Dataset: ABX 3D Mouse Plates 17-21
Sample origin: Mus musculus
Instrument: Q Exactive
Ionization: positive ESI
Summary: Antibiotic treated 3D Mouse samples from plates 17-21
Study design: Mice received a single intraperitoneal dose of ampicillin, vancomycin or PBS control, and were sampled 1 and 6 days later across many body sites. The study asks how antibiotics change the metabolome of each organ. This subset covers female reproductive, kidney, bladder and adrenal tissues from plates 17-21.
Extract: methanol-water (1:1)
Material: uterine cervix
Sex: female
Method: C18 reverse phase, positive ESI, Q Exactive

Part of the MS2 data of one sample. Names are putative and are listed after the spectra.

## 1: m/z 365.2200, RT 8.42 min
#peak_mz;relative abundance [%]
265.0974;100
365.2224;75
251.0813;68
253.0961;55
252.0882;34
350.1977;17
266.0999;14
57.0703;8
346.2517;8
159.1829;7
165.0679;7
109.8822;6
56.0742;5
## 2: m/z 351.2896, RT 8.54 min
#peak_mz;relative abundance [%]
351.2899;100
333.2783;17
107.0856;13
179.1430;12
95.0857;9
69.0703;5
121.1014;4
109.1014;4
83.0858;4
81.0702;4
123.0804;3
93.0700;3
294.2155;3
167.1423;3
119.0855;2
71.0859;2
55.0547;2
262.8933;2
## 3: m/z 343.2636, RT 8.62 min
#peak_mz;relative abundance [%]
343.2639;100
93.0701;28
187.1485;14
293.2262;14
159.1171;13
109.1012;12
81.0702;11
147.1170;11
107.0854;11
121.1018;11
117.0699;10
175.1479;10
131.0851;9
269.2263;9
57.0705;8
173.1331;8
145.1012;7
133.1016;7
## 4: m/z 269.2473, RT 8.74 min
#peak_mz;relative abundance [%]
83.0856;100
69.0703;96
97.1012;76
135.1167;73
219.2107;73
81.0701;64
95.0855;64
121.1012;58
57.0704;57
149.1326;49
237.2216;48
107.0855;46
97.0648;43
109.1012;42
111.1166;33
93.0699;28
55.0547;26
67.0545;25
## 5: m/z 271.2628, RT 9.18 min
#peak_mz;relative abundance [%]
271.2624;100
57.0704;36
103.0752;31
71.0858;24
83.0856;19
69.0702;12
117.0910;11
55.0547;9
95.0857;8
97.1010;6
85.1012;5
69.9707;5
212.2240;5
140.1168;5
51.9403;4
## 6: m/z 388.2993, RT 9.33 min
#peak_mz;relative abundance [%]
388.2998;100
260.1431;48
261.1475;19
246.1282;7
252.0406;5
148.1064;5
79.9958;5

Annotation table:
1 (365.2200): C23H29N2O2+; most likely C23H28N2O2 as [M+H]+. No structure assigned. Class: Anthracenes.
Peak assignments: m/z 365.2224 precursor | m/z 350.1977 C22H26N2O2+• | m/z 265.0974 C16H13N2O2+ | m/z 253.0961 C15H13N2O2+ | m/z 251.0813 C15H11N2O2+ | m/z 57.0703 C4H9+
Candidates for C23H28N2O2 [M+H]+, with the chance of each: 1-(methylamino)-4-(octylamino)anthracene-9,10-dione, CCCCCCCCNc1ccc(NC)c2c1C(=O)c1ccccc1C2=O, p=47% | 1-(2-ethylhexylamino)-4-(methylamino)anthracene-9,10-dione, CCCCC(CC)CNc1ccc(NC)c2c1C(=O)c1ccccc1C2=O, p=18% | none of these, p=35%
2 (351.2896): Composition C22H39O3+; not identified further.
Peak assignments: m/z 351.2899 precursor | m/z 333.2783 C22H37O2+ loss of H2O | m/z 179.1430 C12H19O+ | m/z 167.1423 C11H19O+ | m/z 123.0804 C8H11O+ | m/z 121.1014 C9H13+ | m/z 119.0855 C9H11+ | m/z 109.1014 C8H13+ | m/z 107.0856 C8H11+ | m/z 95.0857 C7H11+ | m/z 93.0700 C7H9+ | m/z 83.0858 C6H11+ | m/z 81.0702 C6H9+ | m/z 71.0859 C5H11+ | m/z 69.0703 C5H9+ | m/z 55.0547 C4H7+
3 (343.2636): Tentative composition C23H35O2+.
Peak assignments: m/z 343.2639 precursor | m/z 293.2262 C22H29+ loss of CH6O2 | m/z 269.2263 C20H29+ loss of C3H6O2 | m/z 187.1485 C14H19+ | m/z 175.1479 C13H19+ | m/z 173.1331 C13H17+ | m/z 159.1171 C12H15+ | m/z 147.1170 C11H15+ | m/z 145.1012 C11H13+ | m/z 133.1016 C10H13+ | m/z 131.0851 C10H11+ | m/z 121.1018 C9H13+ | m/z 117.0699 C9H9+ | m/z 109.1012 C8H13+ | m/z 107.0854 C8H11+ | m/z 93.0701 C7H9+ | m/z 81.0702 C6H9+ | m/z 57.0705 C4H9+
4 (269.2473): Composition C17H33O2+; not identified further. Class: Fatty Acyls.
Peak assignments: m/z 237.2216 C16H29O+ loss of CH4O | m/z 219.2107 C16H27+ loss of CH6O2 | m/z 135.1167 C10H15+ | m/z 121.1012 C9H13+ | m/z 111.1166 C8H15+ | m/z 109.1012 C8H13+ | m/z 107.0855 C8H11+ | m/z 97.1012 C7H13+ | m/z 97.0648 C6H9O+ | m/z 95.0855 C7H11+ | m/z 93.0699 C7H9+ | m/z 83.0856 C6H11+ | m/z 81.0701 C6H9+ | m/z 69.0703 C5H9+ | m/z 67.0545 C5H7+ | m/z 57.0704 C4H9+ | m/z 55.0547 C4H7+
Candidates for C17H34O3 [M+H-H2O]+, with the chance of each: methyl 7-hydroxyhexadecanoate, CCCCCCCCCC(O)CCCCCC(=O)OC, p=7% | methyl 10-hydroxyhexadecanoate, CCCCCCC(O)CCCCCCCCC(=O)OC, p=7% | methyl 8-hydroxyhexadecanoate, CCCCCCCCC(O)CCCCCCC(=O)OC, p=6% | methyl 6-hydroxyhexadecanoate, CCCCCCCCCCC(O)CCCCC(=O)OC, p=5% | methyl 9-hydroxyhexadecanoate, CCCCCCCC(O)CCCCCCCC(=O)OC, p=3% | none of these, p=72%
5 (271.2628): C17H35O2+; most likely C17H34O2 as [M+H]+. No structure assigned. Class: Fatty Acyls.
Peak assignments: m/z 271.2624 precursor | m/z 117.0910 C6H13O2+ | m/z 103.0752 C5H11O2+ | m/z 97.1010 C7H13+ | m/z 95.0857 C7H11+ | m/z 85.1012 C6H13+ | m/z 83.0856 C6H11+ | m/z 71.0858 C5H11+ | m/z 69.0702 C5H9+ | m/z 57.0704 C4H9+ | m/z 55.0547 C4H7+
6 (388.2993): Composition C28H38N+; not identified further.
Peak assignments: m/z 388.2998 precursor | m/z 260.1431 C19H18N+ | m/z 246.1282 C18H16N+
